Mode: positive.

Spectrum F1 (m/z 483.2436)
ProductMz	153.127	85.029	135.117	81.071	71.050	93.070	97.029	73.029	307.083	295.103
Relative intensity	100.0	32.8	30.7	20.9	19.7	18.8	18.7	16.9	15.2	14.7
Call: Fragments: 153.127 C10H17O+, 135.117 C10H15+, 85.029 C4H5O2+, 81.071 C6H9+. Likely formula C21H38O12 ([M+H]+, ion C21H39O12+). Energy setting: 27.5.

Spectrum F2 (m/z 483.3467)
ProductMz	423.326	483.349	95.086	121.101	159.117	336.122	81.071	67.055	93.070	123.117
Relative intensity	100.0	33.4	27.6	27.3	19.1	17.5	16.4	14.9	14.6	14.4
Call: Assigned ions: 423.326 C29H43O2+, 159.117 C12H15+, 121.101 C9H13+, 95.086 C7H11+, 81.071 C6H9+, 67.055 C5H7+. The ion is C31H47O4+. Energy setting: 27.5.

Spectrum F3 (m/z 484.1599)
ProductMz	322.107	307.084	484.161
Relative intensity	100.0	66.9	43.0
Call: The ion is C25H26NO9+. Energy setting: 27.5.
Structure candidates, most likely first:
0.21 COc1ccc2cc3[n+](cc2c1OC1OC(CO)C(O)C(O)C1O)CCc1cc2c(cc1-3)OCO2 as [M]+
0.11 COc1c(OC2OC(CO)C(O)C(O)C2O)ccc2cc3[n+](cc12)CCc1cc2c(cc1-3)OCO2 as [M]+
0.03 COc1c(OC2OC(CO)C(O)C(O)C2O)ccc2c3c(ncc12)-c1cc2c(cc1CC3)OCO2 as [M+H]+ (in silico)
0.65 other

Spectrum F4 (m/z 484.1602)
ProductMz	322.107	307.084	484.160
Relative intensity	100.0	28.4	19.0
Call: The ion is C25H26NO9+. Energy setting: 27.5.
Structure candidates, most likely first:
0.21 COc1ccc2cc3[n+](cc2c1OC1OC(CO)C(O)C(O)C1O)CCc1cc2c(cc1-3)OCO2 as [M]+
0.11 COc1c(OC2OC(CO)C(O)C(O)C2O)ccc2cc3[n+](cc12)CCc1cc2c(cc1-3)OCO2 as [M]+
0.03 COc1c(OC2OC(CO)C(O)C(O)C2O)ccc2c3c(ncc12)-c1cc2c(cc1CC3)OCO2 as [M+H]+ (in silico)
0.65 other

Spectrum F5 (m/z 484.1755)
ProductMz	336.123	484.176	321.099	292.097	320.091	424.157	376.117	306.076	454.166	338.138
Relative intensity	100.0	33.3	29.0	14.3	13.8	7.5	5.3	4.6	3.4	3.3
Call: Peaks explained: 336.123 C20H18NO4+, 320.091 C19H14NO4+, 292.097 C18H14NO3+. The ion is C29H26NO6+. Likely class: Protoberberine alkaloids and derivatives. Energy setting: 27.5.

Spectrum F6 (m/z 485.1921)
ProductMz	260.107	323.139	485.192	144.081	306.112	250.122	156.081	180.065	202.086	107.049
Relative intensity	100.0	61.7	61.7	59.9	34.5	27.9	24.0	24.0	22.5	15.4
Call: Main product ions: 323.139 C19H19N2O3+, 260.107 C18H14NO+, 144.081 C10H10N+. Likely formula C25H28N2O8 ([M+H]+, ion C25H29N2O8+). Energy setting: 27.5.

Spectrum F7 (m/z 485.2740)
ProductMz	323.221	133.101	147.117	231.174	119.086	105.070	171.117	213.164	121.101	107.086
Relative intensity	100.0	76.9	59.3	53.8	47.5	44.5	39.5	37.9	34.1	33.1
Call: Assigned ions: 323.221 C19H31O4+, 231.174 C16H23O+, 147.117 C11H15+, 133.101 C10H13+, 119.086 C9H11+, 105.070 C8H9+. The ion is C25H41O9+. Energy setting: 27.5.

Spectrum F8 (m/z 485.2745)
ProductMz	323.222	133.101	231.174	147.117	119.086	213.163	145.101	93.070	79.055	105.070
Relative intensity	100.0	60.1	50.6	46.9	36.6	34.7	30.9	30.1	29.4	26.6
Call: Fragments: 323.222 C19H31O4+, 133.101 C10H13+. The ion is C25H41O9+. Energy setting: 27.5.

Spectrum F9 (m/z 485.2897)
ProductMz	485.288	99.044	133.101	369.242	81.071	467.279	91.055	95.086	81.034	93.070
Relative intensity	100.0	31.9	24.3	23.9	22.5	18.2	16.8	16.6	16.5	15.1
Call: The ion is best explained as C29H41O6+. Energy setting: 27.5.

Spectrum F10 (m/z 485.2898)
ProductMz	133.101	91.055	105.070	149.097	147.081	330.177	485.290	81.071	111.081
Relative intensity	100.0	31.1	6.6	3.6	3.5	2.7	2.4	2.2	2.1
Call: Marker ions: 91.055 benzyl/tropylium. C29H40O6, [M+H]+: CCCc1ccc(C2OC(C(O)CO)C3OC(c4ccc(CCC)cc4)OC(CCC)C3O2)cc1 or an isomer (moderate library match). Compound class: Benzenoids > Benzene and substituted derivatives. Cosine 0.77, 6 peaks. Energy setting: 27.5.

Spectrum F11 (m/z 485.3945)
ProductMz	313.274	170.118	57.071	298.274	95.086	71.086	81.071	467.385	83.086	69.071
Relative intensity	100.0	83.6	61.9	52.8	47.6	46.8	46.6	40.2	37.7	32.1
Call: Main product ions: 313.274 C19H37O3+, 170.118 C9H16NO2+. The ion is C27H53N2O5+. Energy setting: 27.5.

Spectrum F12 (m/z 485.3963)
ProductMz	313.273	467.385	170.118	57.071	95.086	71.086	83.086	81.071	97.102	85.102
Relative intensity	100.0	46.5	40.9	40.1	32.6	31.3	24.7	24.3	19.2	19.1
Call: Fragment formulas: 467.385 C27H51N2O4+, 313.273 C19H37O3+, 170.118 C9H16NO2+, 57.071 C4H9+. The ion is C27H53N2O5+. Energy setting: 27.5.

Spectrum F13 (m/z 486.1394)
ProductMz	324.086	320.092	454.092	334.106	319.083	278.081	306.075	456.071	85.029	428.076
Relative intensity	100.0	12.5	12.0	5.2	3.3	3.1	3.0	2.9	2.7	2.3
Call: Main product ions: 324.086 C18H14NO5+, 320.092 C19H14NO4+. Ion formula probably C24H24NO10+. Energy setting: 27.5.

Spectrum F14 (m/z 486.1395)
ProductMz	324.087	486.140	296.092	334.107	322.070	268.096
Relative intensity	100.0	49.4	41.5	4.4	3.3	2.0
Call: Main product ions: 334.107 C20H16NO4+, 324.087 C18H14NO5+, 296.092 C17H14NO4+. Ion formula probably C24H24NO10+. Energy setting: 27.5.

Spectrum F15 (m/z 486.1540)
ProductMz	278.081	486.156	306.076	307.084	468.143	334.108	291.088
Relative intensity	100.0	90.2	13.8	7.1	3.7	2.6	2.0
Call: Fragments: 306.076 C18H12NO4+, 278.081 C17H12NO3+. The ion is C28H24NO7+. Energy setting: 27.5.

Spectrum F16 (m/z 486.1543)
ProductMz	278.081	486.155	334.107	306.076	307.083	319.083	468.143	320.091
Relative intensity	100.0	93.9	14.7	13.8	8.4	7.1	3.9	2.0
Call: Fragment formulas: 334.107 C20H16NO4+, 306.076 C18H12NO4+, 278.081 C17H12NO3+. The ion is C28H24NO7+. Energy setting: 27.5.

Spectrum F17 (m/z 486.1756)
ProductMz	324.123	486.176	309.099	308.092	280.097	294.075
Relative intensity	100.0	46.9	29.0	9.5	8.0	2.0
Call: Peaks explained: 324.123 C19H18NO4+, 308.092 C18H14NO4+, 280.097 C17H14NO3+. The ion is C25H28NO9+. Energy setting: 27.5.

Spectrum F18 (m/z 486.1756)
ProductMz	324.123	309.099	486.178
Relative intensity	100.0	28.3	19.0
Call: The ion is C25H28NO9+. Energy setting: 27.5.

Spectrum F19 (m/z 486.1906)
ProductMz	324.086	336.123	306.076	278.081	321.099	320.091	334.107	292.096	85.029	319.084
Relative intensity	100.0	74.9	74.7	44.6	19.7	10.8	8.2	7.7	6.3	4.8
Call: Main product ions: 336.123 C20H18NO4+, 324.086 C18H14NO5+, 306.076 C18H12NO4+. The ion is C29H28NO6+. Energy setting: 27.5.

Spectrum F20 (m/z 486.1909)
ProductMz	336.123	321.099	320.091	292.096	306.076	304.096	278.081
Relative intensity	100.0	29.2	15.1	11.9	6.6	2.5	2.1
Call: Fragment formulas: 336.123 C20H18NO4+, 320.091 C19H14NO4+, 292.096 C18H14NO3+. The ion is C29H28NO6+. Likely class: Protoberberine alkaloids and derivatives. Energy setting: 27.5.

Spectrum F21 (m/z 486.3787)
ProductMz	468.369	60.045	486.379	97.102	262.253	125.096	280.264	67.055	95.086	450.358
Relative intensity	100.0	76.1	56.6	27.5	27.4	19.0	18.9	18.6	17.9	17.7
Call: The ion is C27H52NO6+. Energy setting: 27.5.

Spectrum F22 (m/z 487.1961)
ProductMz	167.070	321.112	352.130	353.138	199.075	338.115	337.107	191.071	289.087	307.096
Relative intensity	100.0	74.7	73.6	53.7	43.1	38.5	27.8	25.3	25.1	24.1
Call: Peaks explained: 353.138 C21H21O5+, 337.107 C20H17O5+, 321.112 C20H17O4+, 199.075 C13H11O2+, 191.071 C11H11O3+, 167.070 C9H11O3+. The ion is C26H31O9+. Likely class: 2-arylbenzofuran flavonoids. Energy setting: 27.5.

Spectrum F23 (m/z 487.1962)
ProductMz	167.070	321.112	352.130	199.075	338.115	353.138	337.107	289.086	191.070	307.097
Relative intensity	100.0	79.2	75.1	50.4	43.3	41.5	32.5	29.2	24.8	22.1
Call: Fragment formulas: 321.112 C20H17O4+, 199.075 C13H11O2+, 167.070 C9H11O3+. The ion is C26H31O9+. Likely class: 2-arylbenzofuran flavonoids. Energy setting: 27.5.

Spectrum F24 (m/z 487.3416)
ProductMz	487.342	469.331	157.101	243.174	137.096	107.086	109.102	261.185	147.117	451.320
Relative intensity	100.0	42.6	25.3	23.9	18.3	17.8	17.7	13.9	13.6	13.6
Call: Fragment formulas: 469.331 C30H45O4+, 243.174 C17H23O+, 157.101 C12H13+. The ion is C30H47O5+. Energy setting: 27.5.

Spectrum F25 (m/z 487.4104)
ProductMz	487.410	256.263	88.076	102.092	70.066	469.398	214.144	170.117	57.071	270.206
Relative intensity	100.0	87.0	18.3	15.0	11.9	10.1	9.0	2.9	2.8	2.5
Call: Assigned ions: 256.263 C16H34NO+, 214.144 C11H20NO3+, 102.092 C5H12NO+, 88.076 C4H10NO+, 70.066 C4H8N+. Ion formula probably C27H55N2O5+. Energy setting: 27.5.

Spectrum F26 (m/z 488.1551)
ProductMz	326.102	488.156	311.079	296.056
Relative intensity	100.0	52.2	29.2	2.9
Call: Ion formula probably C24H26NO10+. Energy setting: 27.5.

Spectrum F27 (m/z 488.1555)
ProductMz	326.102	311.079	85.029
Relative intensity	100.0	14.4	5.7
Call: Assigned ions: 326.102 C18H16NO5+, 85.029 C4H5O2+. Ion formula probably C24H26NO10+. Energy setting: 27.5.

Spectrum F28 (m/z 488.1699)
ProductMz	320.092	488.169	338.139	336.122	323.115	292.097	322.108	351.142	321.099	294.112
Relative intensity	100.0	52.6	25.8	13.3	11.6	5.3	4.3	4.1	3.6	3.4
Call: Peaks explained: 338.139 C20H20NO4+, 320.092 C19H14NO4+. The ion is C28H26NO7+. Energy setting: 27.5.

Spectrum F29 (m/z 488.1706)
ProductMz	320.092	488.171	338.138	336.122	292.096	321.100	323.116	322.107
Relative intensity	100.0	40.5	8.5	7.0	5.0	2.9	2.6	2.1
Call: Fragments: 338.138 C20H20NO4+, 336.122 C20H18NO4+, 320.092 C19H14NO4+, 292.096 C18H14NO3+. The ion is C28H26NO7+. Energy setting: 27.5.

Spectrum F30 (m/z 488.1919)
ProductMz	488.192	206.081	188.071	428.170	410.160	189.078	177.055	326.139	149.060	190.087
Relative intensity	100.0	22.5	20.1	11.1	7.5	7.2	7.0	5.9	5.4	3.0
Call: Fragment formulas: 428.170 C23H26NO7+, 206.081 C11H12NO3+, 188.071 C11H10NO2+. The ion is C25H30NO9+. Energy setting: 27.5.

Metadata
Species named by the depositors: Coptis chinensis
MS platform: Q Exactive
Study: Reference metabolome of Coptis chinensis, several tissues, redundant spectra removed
